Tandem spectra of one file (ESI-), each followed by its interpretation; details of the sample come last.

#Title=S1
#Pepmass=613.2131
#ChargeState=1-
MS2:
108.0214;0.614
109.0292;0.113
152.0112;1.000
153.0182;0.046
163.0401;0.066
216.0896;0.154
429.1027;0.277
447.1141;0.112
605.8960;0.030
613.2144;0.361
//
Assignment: C28H37O15-; most likely C28H38O15 as [M-H]-. No structure assigned. Confidence 0.96.
Chance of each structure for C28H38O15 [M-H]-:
  C=CC(C)(O)CCC=C(C)C(=O)OC(=O)c1cc(OC2OC(CO)C(O)C(O)C2OC2OCC(O)(CO)C2O)ccc1O (0.17)
  C=CC(C)(O)CCC=C(C)C(=O)OCC1(O)COC(OC2C(Oc3ccc(O)c(C(=O)O)c3)OC(CO)C(O)C2O)C1O (in silico) (0.09)
  none of these (0.74)
Assigned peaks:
  m/z 613.2144 precursor
  m/z 447.1141 C18H23O13-
  m/z 429.1027 C18H21O12-
  m/z 163.0401 C9H7O3-
  m/z 153.0182 C7H5O4-
  m/z 152.0112 C7H4O4-•
  m/z 109.0292 C6H5O2-
  m/z 108.0214 C6H4O2-•

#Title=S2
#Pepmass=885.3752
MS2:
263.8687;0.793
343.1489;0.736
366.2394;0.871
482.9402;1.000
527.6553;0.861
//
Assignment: No confident match or formula.

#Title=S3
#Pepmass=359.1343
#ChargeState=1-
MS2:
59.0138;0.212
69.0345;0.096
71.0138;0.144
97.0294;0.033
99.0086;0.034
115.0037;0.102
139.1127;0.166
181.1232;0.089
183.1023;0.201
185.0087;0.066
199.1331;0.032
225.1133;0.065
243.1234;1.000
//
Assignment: C16H23O9-; most likely C16H24O9 as [M-H]-. No structure assigned. Confidence 0.98.
Assigned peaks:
  m/z 243.1234 C12H19O5-
  m/z 225.1133 C12H17O4-
  m/z 185.0087 C7H5O6-
  m/z 183.1023 C10H15O3-
  m/z 181.1232 C11H17O2-
  m/z 139.1127 C9H15O-
  m/z 115.0037 C4H3O4-
  m/z 71.0138 C3H3O2-
  m/z 69.0345 C4H5O-
  m/z 59.0138 C2H3O2-

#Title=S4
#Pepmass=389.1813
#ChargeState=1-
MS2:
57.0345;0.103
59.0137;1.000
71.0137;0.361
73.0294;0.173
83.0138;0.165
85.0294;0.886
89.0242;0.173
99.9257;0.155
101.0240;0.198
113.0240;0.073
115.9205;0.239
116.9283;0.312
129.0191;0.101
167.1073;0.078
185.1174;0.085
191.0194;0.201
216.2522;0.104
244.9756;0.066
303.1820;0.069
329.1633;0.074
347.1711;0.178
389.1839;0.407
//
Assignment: C18H29O9-; most likely C18H30O9 as [M-H]-. No structure assigned. Confidence 0.96.
Assigned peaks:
  m/z 389.1839 precursor
  m/z 347.1711 C16H27O8- (C2H2O lost)
  m/z 191.0194 C6H7O7-
  m/z 185.1174 C10H17O3-
  m/z 167.1073 C10H15O2-
  m/z 129.0191 C5H5O4-
  m/z 113.0240 C5H5O3-
  m/z 101.0240 C4H5O3-
  m/z 89.0242 C3H5O3-
  m/z 85.0294 C4H5O2-
  m/z 83.0138 C4H3O2-
  m/z 73.0294 C3H5O2-
  m/z 71.0137 C3H3O2-
  m/z 59.0137 C2H3O2-
  m/z 57.0345 C3H5O-

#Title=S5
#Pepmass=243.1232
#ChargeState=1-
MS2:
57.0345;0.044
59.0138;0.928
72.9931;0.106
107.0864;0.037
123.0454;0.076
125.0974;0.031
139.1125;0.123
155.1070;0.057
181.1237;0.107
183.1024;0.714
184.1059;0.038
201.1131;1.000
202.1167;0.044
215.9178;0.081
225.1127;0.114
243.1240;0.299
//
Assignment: Ion formula C12H19O5-; adduct and structure open. Confidence 1.00. Co-elutes with S3, which gives this ion as a fragment: possibly formed in the source.
Assigned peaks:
  m/z 243.1240 precursor
  m/z 225.1127 C12H17O4- (H2O lost)
  m/z 201.1131 C10H17O4- (C2H2O lost)
  m/z 183.1024 C10H15O3- (C2H4O2 lost)
  m/z 181.1237 C11H17O2- (CH2O3 lost)
  m/z 155.1070 C9H15O2- (C3H4O3 lost)
  m/z 139.1125 C9H15O-
  m/z 123.0454 C7H7O2-
  m/z 72.9931 C2HO3-
  m/z 59.0138 C2H3O2-
  m/z 57.0345 C3H5O-

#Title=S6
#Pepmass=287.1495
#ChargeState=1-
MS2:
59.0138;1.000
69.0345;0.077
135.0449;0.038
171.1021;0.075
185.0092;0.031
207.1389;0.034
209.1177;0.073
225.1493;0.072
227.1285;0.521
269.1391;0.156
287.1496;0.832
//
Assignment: Ion formula C14H23O6-; adduct and structure open. Confidence 1.00.
Assigned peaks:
  m/z 287.1496 precursor
  m/z 269.1391 C14H21O5- (H2O lost)
  m/z 227.1285 C12H19O4- (C2H4O2 lost)
  m/z 225.1493 C13H21O3- (CH2O3 lost)
  m/z 209.1177 C12H17O3- (C2H6O3 lost)
  m/z 171.1021 C9H15O3-
  m/z 69.0345 C4H5O-
  m/z 59.0138 C2H3O2-

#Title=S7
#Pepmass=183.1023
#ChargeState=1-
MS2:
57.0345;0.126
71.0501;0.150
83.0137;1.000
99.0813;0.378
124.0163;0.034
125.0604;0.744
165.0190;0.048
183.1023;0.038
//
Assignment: Ion formula C10H15O3-; adduct and structure open. Class: Organooxygen compounds. Confidence 0.99.
Assigned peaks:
  m/z 183.1023 precursor
  m/z 125.0604 C7H9O2- (C3H6O lost)
  m/z 99.0813 C6H11O- (C4H4O2 lost)
  m/z 83.0137 C4H3O2-
  m/z 71.0501 C4H7O-
  m/z 57.0345 C3H5O-

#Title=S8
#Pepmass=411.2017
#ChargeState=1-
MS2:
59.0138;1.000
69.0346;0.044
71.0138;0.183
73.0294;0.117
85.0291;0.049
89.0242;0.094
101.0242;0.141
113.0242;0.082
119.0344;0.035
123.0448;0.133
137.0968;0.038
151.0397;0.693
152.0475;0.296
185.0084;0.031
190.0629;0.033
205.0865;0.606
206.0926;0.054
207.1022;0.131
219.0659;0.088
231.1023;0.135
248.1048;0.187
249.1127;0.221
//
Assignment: Tentative composition C21H31O8-. Confidence 0.71.
Assigned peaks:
  m/z 249.1127 C14H17O4-
  m/z 248.1048 C14H16O4-•
  m/z 231.1023 C14H15O3-
  m/z 219.0659 C12H11O4-
  m/z 207.1022 C12H15O3-
  m/z 205.0865 C12H13O3-
  m/z 152.0475 C8H8O3-•
  m/z 151.0397 C8H7O3-
  m/z 123.0448 C7H7O2-
  m/z 113.0242 C5H5O3-
  m/z 101.0242 C4H5O3-
  m/z 89.0242 C3H5O3-
  m/z 85.0291 C4H5O2-
  m/z 73.0294 C3H5O2-
  m/z 71.0138 C3H3O2-
  m/z 69.0346 C4H5O-
  m/z 59.0138 C2H3O2-
